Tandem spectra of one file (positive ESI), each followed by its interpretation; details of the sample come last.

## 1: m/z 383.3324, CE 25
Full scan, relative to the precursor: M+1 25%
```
383.332[1000] <precursor>
81.071[44] <C6H9+>
95.086[15] <C7H11+>
107.050[12] <C7H7O+>
90.977[11]
164.921[11]
365.322[10] <C27H41+>
109.102[9] <C8H13+>
246.946[9]
306.822[8]
247.244[8] <C18H31+>
110.921[7]
97.102[7] <C7H13+>
```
Ion formula C27H43O+; adduct and structure open. Likely class: Steroids and steroid derivatives. tR 15.9 min.

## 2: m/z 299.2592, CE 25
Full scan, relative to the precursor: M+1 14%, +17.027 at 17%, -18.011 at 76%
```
97.102[1000] <C7H13+>
83.086[996] <C6H11+>
245.227[926]
81.071[901] <C6H9+>
95.087[888] <C7H11+>
263.237[770]
109.102[584] <C8H13+>
123.118[516] <C9H15+>
111.118[411] <C8H15+>
299.259[398] <precursor>
161.133[367] <C12H17+>
133.102[365] <C10H13+>
253.252[352]
155.144[328] <C10H19O+>
```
Ion formula C18H35O3+; adduct and structure open. tR 15.9 min.

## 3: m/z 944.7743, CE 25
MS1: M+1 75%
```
599.507[1000] <C39H67O4+>
623.506[506]
81.071[467] <C6H9+>
95.087[439] <C7H11+>
625.521[425]
339.291[381] <C21H39O3+>
121.102[381] <C9H13+>
91.055[363] <C7H7+>
93.071[344] <C7H9+>
131.086[302] <C10H11+>
107.086[297] <C8H11+>
337.275[296] <C21H37O3+>
133.102[292] <C10H13+>
119.086[289] <C9H11+>
```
Tentative composition C61H102NO6+. tR 15.9 min.

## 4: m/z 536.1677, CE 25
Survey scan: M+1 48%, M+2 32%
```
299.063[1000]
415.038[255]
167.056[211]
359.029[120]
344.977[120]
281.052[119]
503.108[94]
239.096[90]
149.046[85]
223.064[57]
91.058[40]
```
Not annotated. tR 16.0 min.

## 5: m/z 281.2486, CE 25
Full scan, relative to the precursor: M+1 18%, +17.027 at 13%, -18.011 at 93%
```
95.087[1000] <C7H11+>
245.227[846]
81.071[785] <C6H9+>
97.102[783] <C7H13+>
83.086[771] <C6H11+>
109.102[689] <C8H13+>
82.946[589]
263.238[479] <C18H31O+>
161.134[389]
123.118[383] <C9H15+>
151.029[377]
111.118[374] <C8H15+>
147.118[356] <C11H15+>
133.102[352] <C10H13+>
```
Ion formula C18H33O2+; adduct and structure open. Likely class: Fatty Acyls. tR 16.0 min.

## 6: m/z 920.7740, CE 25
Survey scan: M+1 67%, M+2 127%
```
599.506[1000]
623.506[560]
573.490[332]
337.275[324] <C21H37O3+>
81.071[309] <C6H9+>
95.086[308] <C7H11+>
649.524[248] <C43H69O4+>
203.180[208]
109.102[207] <C8H13+>
121.102[199] <C9H13+>
119.086[163] <C9H11+>
91.055[162] <C7H7+>
93.071[160] <C7H9+>
133.102[146] <C10H13+>
```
[M+NH4]+ of TG 56:8, C59H98O6 (rule-based lipid annotation). Sum composition; the individual chains are not resolved. tR 16.0 min.

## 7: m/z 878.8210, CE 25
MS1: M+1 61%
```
605.553[1000]
579.537[900]
577.521[883]
95.086[148] <C7H11+>
97.102[95] <C7H13+>
81.071[84] <C6H9+>
109.102[84] <C8H13+>
85.102[82] <C6H13+>
83.086[78] <C6H11+>
265.253[74]
239.237[59]
123.117[55] <C9H15+>
111.118[47] <C8H15+>
267.269[42]
```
triacylglycerol; TG 52:1; C55H104O6; [M+NH4]+. Sum composition; the individual chains are not resolved. tR 16.0 min.

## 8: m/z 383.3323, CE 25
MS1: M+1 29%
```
383.332[1000] <precursor>
81.071[41] <C6H9+>
95.087[11] <C7H11+>
157.102[11] <C12H13+>
247.245[11] <C18H31+>
365.323[9] <C27H41+>
109.102[9] <C8H13+>
163.149[8] <C12H19+>
90.977[8]
107.050[8] <C7H7O+>
83.086[7] <C6H11+>
107.087[6] <C8H11+>
```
Ion formula C27H43O+; adduct and structure open. Likely class: Steroids and steroid derivatives. tR 16.0 min.

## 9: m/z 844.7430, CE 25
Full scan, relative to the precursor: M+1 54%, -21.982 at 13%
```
573.490[1000]
547.474[454]
95.087[81] <C7H11+>
81.071[77] <C6H9+>
237.222[72] <C16H29O+>
121.102[63] <C9H13+>
135.117[54] <C10H15+>
123.118[43] <C9H15+>
109.102[43] <C8H13+>
263.238[42]
```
triacylglycerol; TG 50:4; C53H94O6; [M+NH4]+. Only the total of carbons and double bonds is known. tR 16.0 min.

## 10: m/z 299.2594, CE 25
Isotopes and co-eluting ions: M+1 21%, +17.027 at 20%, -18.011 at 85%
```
97.102[1000] <C7H13+>
83.087[939] <C6H11+>
245.228[817] <C18H29+>
95.087[801] <C7H11+>
81.071[748] <C6H9+>
109.102[697] <C8H13+>
263.238[541]
123.118[523] <C9H15+>
155.144[463] <C10H19O+>
133.102[417] <C10H13+>
111.118[391] <C8H15+>
161.133[380] <C12H17+>
121.102[376] <C9H13+>
141.128[373] <C9H17O+>
```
Ion formula C18H35O3+; adduct and structure open. tR 16.0 min.

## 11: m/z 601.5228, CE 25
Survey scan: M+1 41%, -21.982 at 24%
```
601.522[1000] <precursor>
95.087[220] <C7H11+>
81.071[201] <C6H9+>
109.102[165] <C8H13+>
135.118[103] <C10H15+>
83.087[91] <C6H11+>
121.102[89] <C9H13+>
97.102[83] <C7H13+>
123.117[80] <C9H15+>
265.255[63] <C18H33O+>
263.239[62] <C18H31O+>
93.071[60] <C7H9+>
107.086[49] <C8H11+>
149.134[48] <C11H17+>
```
Likely formula C39H70O5 ([M+H-H2O]+, ion C39H69O4+). Likely class: Glycerolipids. tR 16.1 min.

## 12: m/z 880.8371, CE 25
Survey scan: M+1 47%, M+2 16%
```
579.537[1000]
607.568[569]
95.086[90] <C7H11+>
606.560[64]
81.071[60] <C6H9+>
97.102[56] <C7H13+>
580.543[56]
109.102[54] <C8H13+>
581.544[53]
578.528[53]
83.086[48] <C6H11+>
85.102[47] <C6H13+>
123.118[45] <C9H15+>
239.239[44] <C16H31O+>
```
triacylglycerol; TG 52:0; C55H106O6; [M+NH4]+. Sum composition; the individual chains are not resolved. tR 16.1 min.

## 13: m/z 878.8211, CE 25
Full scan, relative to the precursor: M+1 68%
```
605.553[1000] <C39H73O4+>
577.522[974] <C37H69O4+>
579.537[915]
95.086[124] <C7H11+>
109.102[115] <C8H13+>
81.071[104] <C6H9+>
97.102[90] <C7H13+>
265.253[81]
85.102[71] <C6H13+>
83.086[66] <C6H11+>
123.118[53] <C9H15+>
239.238[51] <C16H31O+>
```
Level 3: TG 52:1 | C55H104O6 | [M+NH4]+. Sum composition; the individual chains are not resolved. tR 16.1 min.

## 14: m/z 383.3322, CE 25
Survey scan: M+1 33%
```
383.332[1000] <precursor>
81.071[37] <C6H9+>
95.086[18] <C7H11+>
109.102[14] <C8H13+>
365.320[11]
90.977[9]
274.755[8]
247.242[8]
107.050[8] <C7H7O+>
83.086[8] <C6H11+>
99.107[7]
164.921[7]
80.949[7]
110.925[7]
```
Ion formula C27H43O+; adduct and structure open. Likely class: Steroids and steroid derivatives. tR 16.1 min.
Possible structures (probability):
  3,5-cholestadien-7-one, CC(C)CCCC(C)C1CCC2C3C(=O)C=C4C=CCCC4(C)C3CCC12C as [M+H]+ 20%
  CC(C)CCCC(C)C1CCC2C3=CC=C4CC(=O)CCC4(C)C3CCC21C as [M+H]+ 12%
  7-Oxocholesterol, CC(C)CCCC(C)C1CCC2C3C(=O)C=C4CC(O)CCC4(C)C3CCC12C as [M+H-H2O]+ 6%
  CC(C)CCCC(C)C1CCC2C3C(C=O)=C4C=CCCC4(C)C3CCC12C as [M+H]+ 5%
  CC(C)CCCC(C)C1CCC2C3CC(=O)C4=CC=CCC4(C)C3CCC12C as [M+H]+ 3%
  other 54%

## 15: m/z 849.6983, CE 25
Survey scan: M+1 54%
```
849.698[1000] <precursor>
571.474[51] <C35H64NaO4+>
593.457[47]
595.472[31]
569.456[28]
597.488[27] <C37H66NaO4+>
573.494[21] <C37H65O4+>
549.492[20] <C35H65O4+>
575.503[19]
547.473[16] <C33H64NaO4+>
621.488[12] <C39H66NaO4+>
95.086[12] <C7H11+>
81.071[11] <C6H9+>
567.442[10] <C35H60NaO4+>
```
Tentative composition C53H94NaO6+. tR 16.2 min.

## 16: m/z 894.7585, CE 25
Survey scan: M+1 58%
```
549.490[1000] <C35H65O4+>
621.558[714]
579.538[610] <C37H71O4+>
593.517[599] <C37H69O5+>
95.086[232] <C7H11+>
623.509[205] <C41H67O4+>
81.071[197] <C6H9+>
83.087[158] <C6H11+>
109.102[152] <C8H13+>
97.102[141] <C7H13+>
299.259[121]
123.118[109] <C9H15+>
121.102[105] <C9H13+>
313.275[88]
```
Tentative composition C57H100NO6+. tR 16.2 min.

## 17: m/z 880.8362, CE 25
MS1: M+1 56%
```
579.537[1000]
607.568[591]
95.086[100] <C7H11+>
578.523[66]
580.542[61]
581.545[59]
109.102[59] <C8H13+>
606.558[57]
85.102[56] <C6H13+>
81.071[46] <C6H9+>
97.102[42] <C7H13+>
```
Level 3: TG 52:0 | C55H106O6 | [M+NH4]+. tR 16.2 min.

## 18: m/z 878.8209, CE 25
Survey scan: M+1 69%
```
605.553[1000] <C39H73O4+>
579.538[926] <C37H71O4+>
577.522[887]
95.086[151] <C7H11+>
81.071[100] <C6H9+>
109.102[100] <C8H13+>
97.102[86] <C7H13+>
83.087[83] <C6H11+>
265.253[70]
85.102[66] <C6H13+>
239.237[65]
267.270[45] <C18H35O+>
123.118[42] <C9H15+>
```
Level 3: TG 52:1 | C55H104O6 | [M+NH4]+. Sum composition; the individual chains are not resolved. tR 16.2 min.

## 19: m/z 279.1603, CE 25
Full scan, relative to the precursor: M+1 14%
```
149.024[1000] <C8H5O3+>
```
Ion formula C16H23O4+; adduct and structure open. Likely class: Benzene and substituted derivatives. tR 16.3 min.

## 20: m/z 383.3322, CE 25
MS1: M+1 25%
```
383.332[1000] <precursor>
81.071[36] <C6H9+>
95.086[19] <C7H11+>
365.324[18] <C27H41+>
109.102[18] <C8H13+>
90.978[11]
157.103[11] <C12H13+>
163.149[8] <C12H19+>
83.087[7] <C6H11+>
93.037[6]
```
Ion formula C27H43O+; adduct and structure open. Likely class: Steroids and steroid derivatives. tR 16.3 min.

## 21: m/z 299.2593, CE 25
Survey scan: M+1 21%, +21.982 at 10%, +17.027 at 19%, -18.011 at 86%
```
97.102[1000] <C7H13+>
83.087[954] <C6H11+>
245.227[923]
95.087[917] <C7H11+>
109.102[878] <C8H13+>
81.071[708] <C6H9+>
263.238[652]
141.129[463] <C9H17O+>
155.144[421] <C10H19O+>
299.259[397] <precursor>
121.102[366] <C9H13+>
123.117[357] <C9H15+>
133.102[339] <C10H13+>
137.133[328] <C10H17+>
```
Ion formula C18H35O3+; adduct and structure open. tR 16.3 min.

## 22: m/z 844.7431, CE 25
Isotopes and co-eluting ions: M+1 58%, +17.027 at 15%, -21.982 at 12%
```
577.521[1000]
571.474[635]
523.474[592]
95.086[246] <C7H11+>
81.071[213] <C6H9+>
545.463[199] <C35H61O4+>
575.507[174] <C37H67O4+>
313.275[174] <C19H37O3+>
233.192[134] <C16H25O+>
109.102[132] <C8H13+>
551.505[129]
599.505[116]
83.086[116] <C6H11+>
203.181[109] <C15H23+>
```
[M+NH4]+ of TG 50:4, C53H94O6 (rule-based lipid annotation). Only the total of carbons and double bonds is known. tR 16.3 min.

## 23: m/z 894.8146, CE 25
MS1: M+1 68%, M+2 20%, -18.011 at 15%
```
621.549[1000] <C39H73O5+>
593.517[938] <C37H69O5+>
579.537[712] <C37H71O4+>
607.570[119] <C39H75O4+>
95.086[113] <C7H11+>
109.102[78] <C8H13+>
97.102[75] <C7H13+>
88.113[75]
155.144[72] <C10H19O+>
299.260[69] <C18H35O3+>
81.071[64] <C6H9+>
83.086[58] <C6H11+>
123.118[47] <C9H15+>
111.118[46] <C8H15+>
```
Ion formula C55H108NO7+; adduct and structure open. Likely class: Glycerolipids. tR 16.4 min.

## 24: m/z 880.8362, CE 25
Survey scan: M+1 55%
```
579.537[1000]
607.567[603]
95.086[80] <C7H11+>
81.071[61] <C6H9+>
606.558[60]
578.526[58]
109.102[57] <C8H13+>
580.544[56]
85.102[52] <C6H13+>
581.541[51]
97.102[49] <C7H13+>
267.269[45]
```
triacylglycerol; TG 52:0; C55H106O6; [M+NH4]+. Only the total of carbons and double bonds is known. tR 16.4 min.

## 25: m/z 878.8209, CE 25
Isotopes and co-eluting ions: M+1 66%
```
605.553[1000]
579.537[955]
577.521[888]
95.086[126] <C7H11+>
109.102[91] <C8H13+>
81.071[89] <C6H9+>
83.086[85] <C6H11+>
97.102[77] <C7H13+>
265.253[74]
239.238[65] <C16H31O+>
85.102[60] <C6H13+>
123.118[52] <C9H15+>
```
triacylglycerol; TG 52:1; C55H104O6; [M+NH4]+. Sum composition; the individual chains are not resolved. tR 16.4 min.

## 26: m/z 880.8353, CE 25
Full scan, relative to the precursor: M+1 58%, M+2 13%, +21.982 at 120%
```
579.537[1000]
607.568[577]
578.524[88]
95.086[87] <C7H11+>
102.129[80] <C6H16N+>
81.071[72] <C6H9+>
109.102[61] <C8H13+>
97.102[52] <C7H13+>
83.086[50] <C6H11+>
606.556[50]
580.544[47]
581.547[47]
577.512[46]
97.856[45]
```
Level 3: TG 52:0 | C55H106O6 | [M+NH4]+. tR 16.5 min.

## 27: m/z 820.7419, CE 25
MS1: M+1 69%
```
547.474[1000]
575.506[524]
523.474[487]
549.491[371] <C35H65O4+>
551.506[185]
95.087[169] <C7H11+>
521.459[136] <C33H61O4+>
109.102[130] <C8H13+>
81.071[120] <C6H9+>
577.521[83]
83.087[80] <C6H11+>
313.275[78]
123.117[74] <C9H15+>
239.237[68]
```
Level 3: TG 48:2 | C51H94O6 | [M+NH4]+. tR 16.5 min.

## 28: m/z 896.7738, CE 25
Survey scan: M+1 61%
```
551.506[1000]
623.507[454] <C41H67O4+>
95.087[171] <C7H11+>
313.275[127]
239.238[124] <C16H31O+>
81.071[116] <C6H9+>
109.102[111] <C8H13+>
311.238[81]
85.102[78] <C6H13+>
83.087[73] <C6H11+>
293.227[68]
131.086[58] <C10H11+>
123.118[54] <C9H15+>
91.055[54] <C7H7+>
```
Lipid: TG 54:6 (C57H98O6, [M+NH4]+). tR 16.6 min.

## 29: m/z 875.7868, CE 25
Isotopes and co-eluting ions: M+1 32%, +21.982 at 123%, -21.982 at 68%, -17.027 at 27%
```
577.513[1000] <C36H67NO4+•>
578.519[851] <C36H68NO4+>
601.513[830] <C38H67NO4+•>
576.506[757]
602.518[686] <C38H68NO4+>
575.501[591]
579.529[499]
600.509[383]
95.086[371] <C7H11+>
81.071[360] <C6H9+>
580.532[325]
574.494[211]
109.102[192] <C8H13+>
121.102[157] <C9H13+>
```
Tentative composition C54H103N2O6+. tR 16.6 min.
Possible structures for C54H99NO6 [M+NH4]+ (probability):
  CCCCCC=CCC=CCCCCCCCC(=O)OC(COC(=O)CCCCCCCC=CCCCCCCCN)COC(=O)CCCCCCCCCCCCCCC (in silico) 7%
  CCCCCC=CCC=CCCCCCCCC(=O)OCC(COC(=O)CCCCCCCC=CCCCCCCCN)OC(=O)CCCCCCCCCCCCCCC (in silico) 4%
  other 89%

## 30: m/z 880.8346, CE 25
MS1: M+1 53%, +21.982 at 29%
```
579.537[1000]
607.568[616]
95.086[78] <C7H11+>
578.523[72]
606.556[70]
85.102[57] <C6H13+>
580.538[57]
81.071[57] <C6H9+>
581.543[57]
97.102[56] <C7H13+>
109.102[54] <C8H13+>
83.087[53] <C6H11+>
267.269[47]
123.118[41] <C9H15+>
```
[M+NH4]+ of TG 52:0, C55H106O6 (rule-based lipid annotation). Only the total of carbons and double bonds is known. tR 16.6 min.

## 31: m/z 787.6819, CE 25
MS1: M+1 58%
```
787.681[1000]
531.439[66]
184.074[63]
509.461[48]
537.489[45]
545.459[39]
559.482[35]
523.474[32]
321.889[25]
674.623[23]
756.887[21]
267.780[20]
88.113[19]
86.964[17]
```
No confident match or formula. tR 16.6 min.

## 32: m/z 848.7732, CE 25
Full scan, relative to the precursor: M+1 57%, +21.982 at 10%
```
575.505[1000]
551.506[630]
95.086[147] <C7H11+>
577.521[107]
549.491[101] <C35H65O4+>
81.071[92] <C6H9+>
109.102[92] <C8H13+>
239.238[79]
831.750[62] <C53H99O6+>
83.086[60] <C6H11+>
123.117[52] <C9H15+>
313.274[51]
97.102[42] <C7H13+>
137.133[41] <C10H17+>
```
[M+NH4]+ of TG 50:2, C53H98O6 (rule-based lipid annotation). tR 16.7 min.

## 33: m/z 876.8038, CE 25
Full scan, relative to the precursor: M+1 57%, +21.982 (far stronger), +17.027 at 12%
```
577.520[1000]
603.537[845]
575.507[295] <C37H67O4+>
579.540[288] <C37H71O4+>
95.086[118] <C7H11+>
81.071[118] <C6H9+>
83.087[116] <C6H11+>
109.102[81] <C8H13+>
265.253[79]
97.102[70] <C7H13+>
135.118[63] <C10H15+>
578.525[54]
263.238[53]
123.117[49] <C9H15+>
```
Lipid: TG 52:2 (C55H102O6, [M+NH4]+). tR 16.7 min.

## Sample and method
Sample origin: Mus musculus
MS platform: Thermo Q Exactive Plus Orbitrap
Study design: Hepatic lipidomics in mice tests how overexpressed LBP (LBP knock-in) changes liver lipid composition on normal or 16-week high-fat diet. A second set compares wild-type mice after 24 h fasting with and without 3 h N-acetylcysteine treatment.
Genotype: LBP overexpression knock-in (LBP KI/KI)
Material: liver
Treatment: normal diet
Method: positive mode, reversed phase C18
Time: 16 weeks
Project: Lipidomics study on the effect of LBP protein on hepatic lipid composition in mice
